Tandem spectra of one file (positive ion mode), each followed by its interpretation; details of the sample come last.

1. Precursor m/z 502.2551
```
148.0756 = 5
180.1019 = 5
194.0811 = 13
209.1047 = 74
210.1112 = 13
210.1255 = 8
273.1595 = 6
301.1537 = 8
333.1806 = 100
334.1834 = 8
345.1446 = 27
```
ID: Unassigned. Observed at 227 s.

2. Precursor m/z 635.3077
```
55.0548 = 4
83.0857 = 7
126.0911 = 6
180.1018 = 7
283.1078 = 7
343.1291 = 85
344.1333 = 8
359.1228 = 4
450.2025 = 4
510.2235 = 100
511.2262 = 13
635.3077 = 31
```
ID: Not annotated. Observed at 229 s.

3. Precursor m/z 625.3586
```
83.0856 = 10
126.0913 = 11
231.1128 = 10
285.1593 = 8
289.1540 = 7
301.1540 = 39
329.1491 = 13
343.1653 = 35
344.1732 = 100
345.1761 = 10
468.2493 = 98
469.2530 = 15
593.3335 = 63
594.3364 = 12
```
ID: C34H49N4O7+; most likely C34H48N4O7 as [M+H]+. No structure assigned. Class: Tetrapyrroles and derivatives. Observed at 232 s.

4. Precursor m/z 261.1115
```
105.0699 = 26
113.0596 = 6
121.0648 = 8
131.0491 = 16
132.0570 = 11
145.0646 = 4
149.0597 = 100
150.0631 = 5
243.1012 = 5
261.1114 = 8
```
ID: Composition C15H17O4+; not identified further. Class: Prenol lipids. Observed at 232 s.

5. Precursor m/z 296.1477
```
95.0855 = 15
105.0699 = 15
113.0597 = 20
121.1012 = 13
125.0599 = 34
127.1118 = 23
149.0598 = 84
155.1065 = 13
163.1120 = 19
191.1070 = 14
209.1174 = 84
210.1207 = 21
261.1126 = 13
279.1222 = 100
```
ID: C15H22NO5+; most likely C15H18O5 as [M+NH4]+. No structure assigned. Observed at 232 s.

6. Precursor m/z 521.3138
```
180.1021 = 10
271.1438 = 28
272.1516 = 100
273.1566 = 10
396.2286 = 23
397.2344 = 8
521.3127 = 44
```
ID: No confident match or formula. Observed at 233 s.

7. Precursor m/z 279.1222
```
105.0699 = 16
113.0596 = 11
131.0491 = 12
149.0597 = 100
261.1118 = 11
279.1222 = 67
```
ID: Composition C15H19O5+; not identified further. Observed at 235 s.

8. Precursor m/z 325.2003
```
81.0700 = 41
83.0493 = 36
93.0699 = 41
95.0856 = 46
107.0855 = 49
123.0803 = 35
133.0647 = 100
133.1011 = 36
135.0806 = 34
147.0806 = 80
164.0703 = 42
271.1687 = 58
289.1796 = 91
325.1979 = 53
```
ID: Unknown. Observed at 236 s.

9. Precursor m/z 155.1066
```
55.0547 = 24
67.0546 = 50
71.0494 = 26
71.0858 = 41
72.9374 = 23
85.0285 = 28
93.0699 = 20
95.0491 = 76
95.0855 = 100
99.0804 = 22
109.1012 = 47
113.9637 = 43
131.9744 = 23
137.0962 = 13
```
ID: Composition C9H15O2+; not identified further. Observed at 236 s.

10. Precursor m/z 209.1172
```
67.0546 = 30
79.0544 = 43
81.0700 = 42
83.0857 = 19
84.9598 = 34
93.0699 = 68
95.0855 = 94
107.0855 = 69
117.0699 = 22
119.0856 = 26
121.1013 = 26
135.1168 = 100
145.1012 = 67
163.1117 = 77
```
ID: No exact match. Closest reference: Dihydroactinidiolide, CC1(C)CCCC2(C)OC(=O)C=C12 ([M+H]+ 181.1223), shifted by +27.9949 (+CO). Ion C12H17O3+, neutral C12H16O3. The scaffold is a hypothesis. Observed at 237 s.

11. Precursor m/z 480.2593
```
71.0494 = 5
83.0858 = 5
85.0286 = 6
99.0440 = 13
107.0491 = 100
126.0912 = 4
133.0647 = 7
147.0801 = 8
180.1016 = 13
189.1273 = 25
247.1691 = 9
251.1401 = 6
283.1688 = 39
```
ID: [M+NH4]+ of C25H34O8. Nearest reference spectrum 2-[1,7-bis(4-hydroxyphenyl)heptan-3-yloxy]-6-(hydroxymethyl)oxane-3,4,5-triol, OCC1OC(OC(CCCCc2ccc(O)cc2)CCc2ccc(O)cc2)C(O)C(O)C1O; the fit is partial, so an isomer is as likely. Compound class: Diarylheptanoids. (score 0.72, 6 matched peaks). Observed at 239 s.

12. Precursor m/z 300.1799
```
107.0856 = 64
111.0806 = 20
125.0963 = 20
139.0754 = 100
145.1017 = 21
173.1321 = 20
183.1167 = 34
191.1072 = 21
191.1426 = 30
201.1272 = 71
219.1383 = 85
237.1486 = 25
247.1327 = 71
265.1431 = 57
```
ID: C15H26NO5+; most likely C15H22O5 as [M+NH4]+. No structure assigned. Observed at 240 s.

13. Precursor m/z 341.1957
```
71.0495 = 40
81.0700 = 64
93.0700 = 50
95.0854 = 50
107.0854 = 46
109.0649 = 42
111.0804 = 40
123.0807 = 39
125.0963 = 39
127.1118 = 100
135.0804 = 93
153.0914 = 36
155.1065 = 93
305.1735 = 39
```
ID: Composition C18H29O6+; not identified further. Observed at 242 s.

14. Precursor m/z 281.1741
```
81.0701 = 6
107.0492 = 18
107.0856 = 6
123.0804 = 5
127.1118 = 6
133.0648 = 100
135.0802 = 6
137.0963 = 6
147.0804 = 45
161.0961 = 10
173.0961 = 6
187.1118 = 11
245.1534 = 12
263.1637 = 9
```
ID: Composition C16H25O4+; not identified further. Observed at 242 s.

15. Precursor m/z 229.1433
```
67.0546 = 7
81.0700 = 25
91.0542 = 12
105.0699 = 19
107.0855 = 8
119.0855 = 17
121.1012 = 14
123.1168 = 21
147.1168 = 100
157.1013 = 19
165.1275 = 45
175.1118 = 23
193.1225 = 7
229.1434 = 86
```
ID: Lipid FA 12:2;O2 (C12H20O4, [M+H]+), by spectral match. Belongs to fatty acid. Observed at 244 s.

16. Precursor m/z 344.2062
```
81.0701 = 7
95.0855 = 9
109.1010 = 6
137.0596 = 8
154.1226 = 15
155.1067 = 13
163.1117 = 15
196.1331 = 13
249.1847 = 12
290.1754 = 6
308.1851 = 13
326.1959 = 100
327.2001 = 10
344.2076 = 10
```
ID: C17H30NO6+; most likely C17H29NO6 as [M+H]+. No structure assigned. Observed at 244 s.

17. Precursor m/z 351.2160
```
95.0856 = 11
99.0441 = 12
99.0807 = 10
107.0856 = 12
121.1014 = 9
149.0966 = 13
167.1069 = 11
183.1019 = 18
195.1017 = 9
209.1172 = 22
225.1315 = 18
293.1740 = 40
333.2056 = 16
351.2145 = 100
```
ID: Composition C20H31O5+; not identified further. Observed at 244 s.

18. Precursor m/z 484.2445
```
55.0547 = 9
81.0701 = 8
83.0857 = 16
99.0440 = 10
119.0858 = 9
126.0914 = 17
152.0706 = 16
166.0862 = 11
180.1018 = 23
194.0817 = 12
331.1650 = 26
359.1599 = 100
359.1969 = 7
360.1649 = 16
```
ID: Composition C26H34N3O6+; not identified further. Observed at 246 s.

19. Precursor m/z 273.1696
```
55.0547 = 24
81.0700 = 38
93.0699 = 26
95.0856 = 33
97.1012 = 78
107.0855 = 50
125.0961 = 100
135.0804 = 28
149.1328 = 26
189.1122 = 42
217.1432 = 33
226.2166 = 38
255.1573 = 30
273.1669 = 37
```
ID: C14H25O5+; most likely C14H24O5 as [M+H]+. No structure assigned. Observed at 249 s.

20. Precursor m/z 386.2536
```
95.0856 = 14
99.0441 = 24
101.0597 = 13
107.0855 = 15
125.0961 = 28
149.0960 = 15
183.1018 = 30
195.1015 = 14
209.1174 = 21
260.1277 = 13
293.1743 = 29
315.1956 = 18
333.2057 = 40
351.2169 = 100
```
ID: C20H36NO6+; most likely C20H32O6 as [M+NH4]+. No structure assigned. Observed at 251 s.

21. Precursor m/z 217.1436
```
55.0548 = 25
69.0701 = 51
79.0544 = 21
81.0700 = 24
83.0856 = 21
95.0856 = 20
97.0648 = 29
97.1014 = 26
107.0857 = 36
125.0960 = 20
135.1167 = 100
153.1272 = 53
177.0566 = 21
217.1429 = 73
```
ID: Composition C11H21O4+; not identified further. Co-elutes with scan 19, which gives this ion as a fragment: possibly formed in the source. Observed at 252 s.

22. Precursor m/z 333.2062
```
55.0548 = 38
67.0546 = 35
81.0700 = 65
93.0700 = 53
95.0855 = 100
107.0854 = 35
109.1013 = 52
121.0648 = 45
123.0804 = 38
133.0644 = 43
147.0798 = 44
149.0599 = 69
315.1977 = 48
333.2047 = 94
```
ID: Composition C20H29O4+; not identified further. May be an in-source fragment of scan 20. Observed at 252 s.

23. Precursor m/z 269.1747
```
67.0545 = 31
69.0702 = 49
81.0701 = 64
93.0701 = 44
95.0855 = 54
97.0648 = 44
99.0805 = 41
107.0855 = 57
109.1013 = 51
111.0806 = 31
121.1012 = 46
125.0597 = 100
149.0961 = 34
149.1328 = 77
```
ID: Composition C15H25O4+; not identified further. Observed at 253 s.

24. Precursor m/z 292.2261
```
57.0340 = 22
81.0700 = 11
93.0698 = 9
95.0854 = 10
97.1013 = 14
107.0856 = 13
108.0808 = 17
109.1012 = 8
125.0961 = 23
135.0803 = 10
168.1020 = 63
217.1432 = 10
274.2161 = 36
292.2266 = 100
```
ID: Composition C18H30NO2+; not identified further. Observed at 253 s.

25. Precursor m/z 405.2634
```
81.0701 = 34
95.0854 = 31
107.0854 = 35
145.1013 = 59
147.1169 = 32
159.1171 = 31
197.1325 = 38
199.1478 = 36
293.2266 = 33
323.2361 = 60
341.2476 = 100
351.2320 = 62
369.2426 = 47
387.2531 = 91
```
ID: C24H37O5+; most likely C24H36O5 as [M+H]+. No structure assigned. Class: Steroids and steroid derivatives. Observed at 256 s.

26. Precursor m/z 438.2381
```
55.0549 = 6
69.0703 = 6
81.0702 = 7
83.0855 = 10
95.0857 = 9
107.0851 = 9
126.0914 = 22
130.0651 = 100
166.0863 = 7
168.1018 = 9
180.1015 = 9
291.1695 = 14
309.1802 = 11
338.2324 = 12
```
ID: Composition C25H32N3O4+; not identified further. Observed at 256 s.

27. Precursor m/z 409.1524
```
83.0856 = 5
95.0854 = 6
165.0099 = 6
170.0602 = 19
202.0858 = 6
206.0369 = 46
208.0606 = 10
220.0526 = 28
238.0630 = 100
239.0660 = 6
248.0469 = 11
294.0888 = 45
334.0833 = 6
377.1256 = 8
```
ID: [M+H]+ of C20H25ClN2O5. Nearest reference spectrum amlodipine, CCOC(=O)C1=C(COCCN)NC(C)=C(C(=O)OC)C1c1ccccc1Cl; the fit is partial, so an isomer is as likely. Class: Organoheterocyclic compounds > Pyridines and derivatives. Observed at 258 s.

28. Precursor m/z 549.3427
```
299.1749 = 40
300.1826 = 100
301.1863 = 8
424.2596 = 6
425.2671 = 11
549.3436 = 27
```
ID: No confident match or formula. Observed at 258 s.

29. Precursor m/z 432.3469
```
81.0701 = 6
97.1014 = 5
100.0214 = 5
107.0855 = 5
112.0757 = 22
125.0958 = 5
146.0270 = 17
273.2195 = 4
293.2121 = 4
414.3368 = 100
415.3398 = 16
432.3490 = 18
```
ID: C27H46NO3+; most likely C27H45NO3 as [M+H]+. No structure assigned. Observed at 259 s.

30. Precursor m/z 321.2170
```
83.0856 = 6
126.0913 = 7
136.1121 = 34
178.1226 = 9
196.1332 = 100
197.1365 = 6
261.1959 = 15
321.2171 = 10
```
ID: Ion formula probably C18H29N2O3+. Observed at 260 s.

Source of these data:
Species: Homo sapiens
Instrument: Q Exactive
Study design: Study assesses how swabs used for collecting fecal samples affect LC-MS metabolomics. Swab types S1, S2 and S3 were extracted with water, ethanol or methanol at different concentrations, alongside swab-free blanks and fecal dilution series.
This injection: dose: 20 mg feces; method: C18 RP-UHPLC Q Exactive positive; material: feces
Study: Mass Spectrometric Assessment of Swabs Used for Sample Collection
Keywords: Swab, metabolomics, GNPS, feces
